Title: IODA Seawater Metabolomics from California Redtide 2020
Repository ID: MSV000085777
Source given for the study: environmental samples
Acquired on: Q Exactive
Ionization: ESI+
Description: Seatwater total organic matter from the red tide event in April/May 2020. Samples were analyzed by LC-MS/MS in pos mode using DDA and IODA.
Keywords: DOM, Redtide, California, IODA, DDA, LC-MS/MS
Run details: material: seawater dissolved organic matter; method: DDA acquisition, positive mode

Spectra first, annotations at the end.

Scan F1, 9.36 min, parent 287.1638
287.1635 21 C18H23O3+ precursor
269.1537 15 C18H21O2+ (H2O lost)
173.0960 100 C12H13O+
145.1011 17 C11H13+
145.0648 9 C10H9O+
143.0855 13 C11H11+
133.0648 9 C9H9O+
129.0699 10 C10H9+
121.0649 9 C8H9O+
117.0701 11 C9H9+
107.0495 15 C7H7O+
105.0702 10 C8H9+
91.0547 10 C7H7+
79.0548 9 C6H7+
Scan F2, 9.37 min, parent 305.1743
305.1742 100 C18H25O4+ precursor
287.1640 19 C18H23O3+ (H2O lost)
245.1535 22 C16H21O2+ (C2H4O2 lost)
173.1324 11 C13H17+
151.0754 12 C9H11O2+
135.0804 12 C9H11O+
133.1012 15 C10H13+
121.0650 13 C8H9O+
115.0756 28 C6H11O2+
109.0651 13 C7H9O+
107.0858 12 C8H11+
97.0652 16 C6H9O+
93.0703 12 C7H9+
81.0705 12 C6H9+
Scan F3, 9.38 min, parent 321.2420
303.2315 100 C20H31O2+ (H2O lost)
275.2367 37 C19H31O+ (CH2O2 lost)
163.1116 12 C11H15O+
151.1116 5 C10H15O+
147.1167 8 C11H15+
137.0960 6 C9H13O+
135.1168 11 C10H15+
133.1012 8 C10H13+
121.1013 6 C9H13+
109.1014 11 C8H13+
107.0858 6 C8H11+
95.0859 4 C7H11+
81.0704 5 C6H9+

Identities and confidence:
F1 (287.1638): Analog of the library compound (CCCCC=CC=CC1=C(C=CCCCCC(=O)O)CCC1=O); mass difference -30.0470, -C2H6. So [M+H]+ of C18H22O3. The link is tentative. May be an in-source fragment of F2.
F2 (305.1743): Composition C18H25O4+; not identified further.
F3 (321.2420): Likely formula C20H32O3 ([M+H]+, ion C20H33O3+).
Candidates for C20H32O3 [M+H]+, with the chance of each: 12,15-Epoxy-13,14-dimethyloctadeca-12,14,16-trienoic acid, CC=Cc1oc(CCCCCCCCCCC(=O)O)c(C)c1C: 37%; 6-Oxocativic acid, CC1=CC(=O)C2C(C)(C)CCCC2(C)C1CCC(C)CC(=O)O: 6%; something else: 57%
